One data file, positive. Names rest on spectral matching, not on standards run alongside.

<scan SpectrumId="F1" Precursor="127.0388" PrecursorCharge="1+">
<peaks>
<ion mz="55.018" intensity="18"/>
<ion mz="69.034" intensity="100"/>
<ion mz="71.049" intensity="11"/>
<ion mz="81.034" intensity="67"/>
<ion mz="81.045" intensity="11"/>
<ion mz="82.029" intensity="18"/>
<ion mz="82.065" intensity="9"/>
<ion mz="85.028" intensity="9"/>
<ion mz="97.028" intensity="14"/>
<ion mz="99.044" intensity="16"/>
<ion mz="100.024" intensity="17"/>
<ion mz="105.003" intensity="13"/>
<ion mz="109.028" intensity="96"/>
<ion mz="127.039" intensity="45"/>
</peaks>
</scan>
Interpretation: Ion formula C6H7O3+; adduct and structure open. Confidence 1.00. tR 19 s.

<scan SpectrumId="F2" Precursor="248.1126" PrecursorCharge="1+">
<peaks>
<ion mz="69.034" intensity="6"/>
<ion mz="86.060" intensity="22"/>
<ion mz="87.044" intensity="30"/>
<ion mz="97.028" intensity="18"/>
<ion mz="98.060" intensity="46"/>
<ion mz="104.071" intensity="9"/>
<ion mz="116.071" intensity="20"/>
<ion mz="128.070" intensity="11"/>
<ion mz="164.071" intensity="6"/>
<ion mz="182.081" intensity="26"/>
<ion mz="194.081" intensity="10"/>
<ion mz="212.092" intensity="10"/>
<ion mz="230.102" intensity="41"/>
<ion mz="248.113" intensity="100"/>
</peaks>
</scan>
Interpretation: Main product ions: 230.102 C10H16NO5+, 182.081 C9H12NO3+, 98.060 C5H8NO+, 87.044 C4H7O2+. Ion formula C10H18NO6+; adduct and structure open. Likely class: Carboxylic acids and derivatives. Confidence 1.00. tR 20 s.

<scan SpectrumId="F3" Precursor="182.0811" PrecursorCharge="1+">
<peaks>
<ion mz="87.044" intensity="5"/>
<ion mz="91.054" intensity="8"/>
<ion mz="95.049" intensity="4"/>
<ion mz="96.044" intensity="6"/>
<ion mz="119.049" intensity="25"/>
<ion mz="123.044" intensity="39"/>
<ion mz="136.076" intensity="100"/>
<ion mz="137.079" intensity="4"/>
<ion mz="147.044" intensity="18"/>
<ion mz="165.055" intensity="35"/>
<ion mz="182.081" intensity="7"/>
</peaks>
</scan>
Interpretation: [M+H]+, C9H11NO3, NC(Cc1ccc(O)cc1)C(=O)O, Tyrosine [level 2] Regioisomers cannot be ruled out by MS2. Belongs to Carboxylic acids and derivatives. Possibly an in-source product of F2. tR 22 s.

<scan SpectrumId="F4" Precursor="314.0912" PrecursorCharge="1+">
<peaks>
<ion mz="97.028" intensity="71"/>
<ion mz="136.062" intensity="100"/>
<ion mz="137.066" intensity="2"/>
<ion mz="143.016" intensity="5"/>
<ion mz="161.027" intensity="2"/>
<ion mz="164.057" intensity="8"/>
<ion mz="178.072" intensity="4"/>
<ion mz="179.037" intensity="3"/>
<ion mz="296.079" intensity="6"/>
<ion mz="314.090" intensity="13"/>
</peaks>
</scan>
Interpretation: Fragments: 178.072 C7H8N5O+, 164.057 C6H6N5O+, 143.016 C6H7O2S+, 136.062 C5H6N5+, 97.028 C5H5O2+. [M+H]+, C11H15N5O4S, CS(=O)CC1OC(n2cnc3c(N)ncnc32)C(O)C1O, 5'-Deoxy-5'-(methylsulfinyl)adenosine [level 2]. Belongs to Nucleosides, nucleotides, and analogues / 5'-deoxyribonucleosides. tR 23 s.

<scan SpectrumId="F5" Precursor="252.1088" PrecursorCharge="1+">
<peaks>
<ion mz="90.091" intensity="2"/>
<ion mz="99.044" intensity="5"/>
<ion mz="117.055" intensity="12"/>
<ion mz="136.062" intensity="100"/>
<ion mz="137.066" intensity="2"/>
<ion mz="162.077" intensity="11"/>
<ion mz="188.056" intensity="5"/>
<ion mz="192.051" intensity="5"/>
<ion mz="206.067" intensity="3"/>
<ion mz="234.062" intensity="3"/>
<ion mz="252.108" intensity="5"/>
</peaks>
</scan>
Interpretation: Fragment formulas: 136.062 C5H6N5+, 117.055 C5H9O3+, 99.044 C5H7O2+. Level 2: Deoxyadenosine | C10H13N5O3 | [M+H]+ | Nc1ncnc2c1ncn2C1CC(O)C(CO)O1. Belongs to Nucleosides, nucleotides, and analogues > Purine nucleosides. tR 23 s.

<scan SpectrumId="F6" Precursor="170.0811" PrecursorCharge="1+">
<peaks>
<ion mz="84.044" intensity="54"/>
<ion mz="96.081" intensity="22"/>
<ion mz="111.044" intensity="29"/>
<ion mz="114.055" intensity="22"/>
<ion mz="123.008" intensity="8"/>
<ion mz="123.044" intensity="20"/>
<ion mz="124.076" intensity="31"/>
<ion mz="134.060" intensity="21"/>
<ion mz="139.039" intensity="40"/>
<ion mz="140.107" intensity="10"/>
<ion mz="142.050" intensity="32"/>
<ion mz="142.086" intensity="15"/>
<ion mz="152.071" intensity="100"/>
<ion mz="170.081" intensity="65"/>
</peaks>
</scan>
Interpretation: Ion formula C8H12NO3+; adduct and structure open. Confidence 0.99. tR 26 s.

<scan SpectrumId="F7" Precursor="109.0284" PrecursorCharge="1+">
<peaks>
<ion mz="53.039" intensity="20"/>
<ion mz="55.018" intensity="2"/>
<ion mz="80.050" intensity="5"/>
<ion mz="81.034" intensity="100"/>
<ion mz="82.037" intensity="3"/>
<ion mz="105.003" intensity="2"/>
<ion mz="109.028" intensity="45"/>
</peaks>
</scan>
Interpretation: Ion formula C6H5O2+; adduct and structure open. Confidence 1.00. tR 26 s.

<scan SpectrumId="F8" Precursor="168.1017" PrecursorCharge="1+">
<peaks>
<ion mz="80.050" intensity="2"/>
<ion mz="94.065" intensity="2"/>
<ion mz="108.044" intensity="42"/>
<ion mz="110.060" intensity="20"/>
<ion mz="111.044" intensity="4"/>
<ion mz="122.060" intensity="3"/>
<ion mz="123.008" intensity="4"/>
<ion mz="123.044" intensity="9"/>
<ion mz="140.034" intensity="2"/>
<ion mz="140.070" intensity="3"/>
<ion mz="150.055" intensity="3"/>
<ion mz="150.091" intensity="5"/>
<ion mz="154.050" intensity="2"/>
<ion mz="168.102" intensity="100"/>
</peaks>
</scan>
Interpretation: Ion formula C9H14NO2+; adduct and structure open. Confidence 0.96. tR 27 s.

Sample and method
Source given for the study: C57BL/6N
Mass spectrometer: Q Exactive
Study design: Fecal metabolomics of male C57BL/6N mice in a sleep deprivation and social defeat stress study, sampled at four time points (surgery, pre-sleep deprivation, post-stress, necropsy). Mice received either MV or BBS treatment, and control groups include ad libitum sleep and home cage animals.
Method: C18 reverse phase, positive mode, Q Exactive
Extract: methanol-water (1:1)
Time: pre sleep deprivation
Latitude and longitude as deposited: 42.06 N, 87.67 W
Material: rodent bedding
Data set: ONR Primary - Stool
MassIVE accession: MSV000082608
